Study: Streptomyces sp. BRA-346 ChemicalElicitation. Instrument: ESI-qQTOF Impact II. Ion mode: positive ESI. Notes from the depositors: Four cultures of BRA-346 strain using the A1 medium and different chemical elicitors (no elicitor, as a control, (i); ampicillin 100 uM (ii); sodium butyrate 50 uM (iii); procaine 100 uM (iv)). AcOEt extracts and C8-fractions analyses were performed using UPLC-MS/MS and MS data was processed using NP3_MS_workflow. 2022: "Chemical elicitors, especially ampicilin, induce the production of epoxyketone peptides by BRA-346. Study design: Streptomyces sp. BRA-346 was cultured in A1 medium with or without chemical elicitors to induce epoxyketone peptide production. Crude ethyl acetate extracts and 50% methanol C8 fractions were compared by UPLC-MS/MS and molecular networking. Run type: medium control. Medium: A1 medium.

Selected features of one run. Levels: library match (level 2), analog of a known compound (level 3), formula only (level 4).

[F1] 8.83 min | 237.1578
65.039;2%
72.080;3% (C4H10N+ (piece *N(CC)CC))
92.049;16% (C6H6N+ loss of C7H15NO2)
100.111;78% (C6H14N+ loss of C7H7NO2)
101.115;5%
110.059;4%
120.044;100%
121.046;7%
164.069;33% (C9H10NO2+ (piece *CCOC(=O)c1ccc(N)cc1))
165.071;2%
Call: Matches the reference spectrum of Procaine. Formula C13H20N2O2, ion [M+H]+, structure O=C(OCCN(CC)CC)c1ccc(N)cc1. (Benzene and substituted derivatives)

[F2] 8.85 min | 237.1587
72.082;3%
92.048;15% (C6H6N+ loss of C7H15NO2)
100.111;75% (C6H14N+ loss of C7H7NO2)
101.113;2%
110.060;6%
120.044;100%
121.047;8%
164.070;32% (C9H10NO2+ (piece *CCOC(=O)c1ccc(N)cc1))
Call: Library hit: Procaine; C13H20N2O2; [M+H]+; CCN(CC)CCOC(=O)c1ccc(N)cc1. Compound class: Benzenoids / Benzene and substituted derivatives.

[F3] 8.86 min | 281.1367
69.032;7% (C4H5O+)
83.048;7% (C5H7O+ loss of C10H14O4)
85.028;8% (C4H5O2+ loss of C11H16O3)
91.053;28% (C7H7+ loss of C8H14O5)
105.070;11% (C8H9+ loss of C7H12O5)
107.085;80% (C8H11+ loss of C7H10O5)
119.061;7%
119.084;8% (C9H11+ loss of C6H10O5)
135.080;100% (C9H11O+ loss of C6H10O4)
136.083;9%
Call: Composition C15H21O5+; not identified further.
Possible structures for C15H22O6 [M+H-H2O]+ (probability): Cc1ccc(C2OC(CO)C(O)C(C(O)CO)O2)cc1C 0.09; Cc1ccc(C2OCC(O)C(C(O)C(O)CO)O2)c(C)c1 0.05; not listed 0.86

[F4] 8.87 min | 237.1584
65.038;3%
72.080;3% (C4H10N+ (piece *N(CC)CC))
92.049;17% (C6H6N+ loss of C7H15NO2)
100.112;68% (C6H14N+ loss of C7H7NO2)
101.115;4%
110.057;3%
120.044;100%
121.048;3%
164.070;29% (C9H10NO2+ (piece *CCOC(=O)c1ccc(N)cc1))
237.156;3% (C13H21N2O2+ (precursor))
Call: C13H20N2O2, seen as [M+H]+. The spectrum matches Procaine, CCN(CC)CCOC(=O)c1ccc(N)cc1 (MSI level 2). Compound class: Benzene and substituted derivatives.

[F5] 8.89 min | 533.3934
100.111;49% (C6H14N+)
119.085;4% (C9H11+)
120.044;18%
248.163;16% (C15H22NO2+)
260.127;41% (C15H18NO3+)
261.130;5%
416.277;72% (C25H38NO4+ loss of C6H15NO)
417.281;17%
460.304;4% (C27H42NO5+ loss of C4H11N)
533.393;100% (C31H53N2O5+ (precursor))
Call: C31H53N2O5+; most likely C31H52N2O5 as [M+H]+. No structure assigned.

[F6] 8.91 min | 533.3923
100.112;54% (C6H14N+)
120.044;20%
164.033;4% (C8H6NO3+)
260.127;44% (C15H18NO3+)
261.130;6%
262.178;4% (C16H24NO2+)
416.278;78% (C25H38NO4+ loss of C6H15NO)
417.282;18%
460.305;6% (C27H42NO5+ loss of C4H11N)
533.394;100% (C31H53N2O5+ (precursor))
Call: C31H53N2O5+; most likely C31H52N2O5 as [M+H]+. No structure assigned.

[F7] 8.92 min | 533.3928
100.111;45% (C6H14N+)
120.044;11%
150.054;7% (C8H8NO2+)
260.126;15% (C15H18NO3+)
262.178;83% (C16H24NO2+)
263.181;13%
416.277;49% (C25H38NO4+ loss of C6H15NO)
417.280;10%
460.303;6% (C27H42NO5+ loss of C4H11N)
533.392;100% (C31H53N2O5+ (precursor))
Call: C31H53N2O5+; most likely C31H52N2O5 as [M+H]+. No structure assigned.

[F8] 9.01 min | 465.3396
57.033;11% (C3H5O+)
59.048;4%
81.069;5% (C6H9+)
99.080;26% (C6H11O+)
101.094;3%
115.075;13% (C6H11O2+)
117.089;8% (C6H13O2+)
157.121;100% (C9H17O2+)
158.125;7%
215.163;6% (C12H23O3+)
Call: Composition C24H49O8+; not identified further.
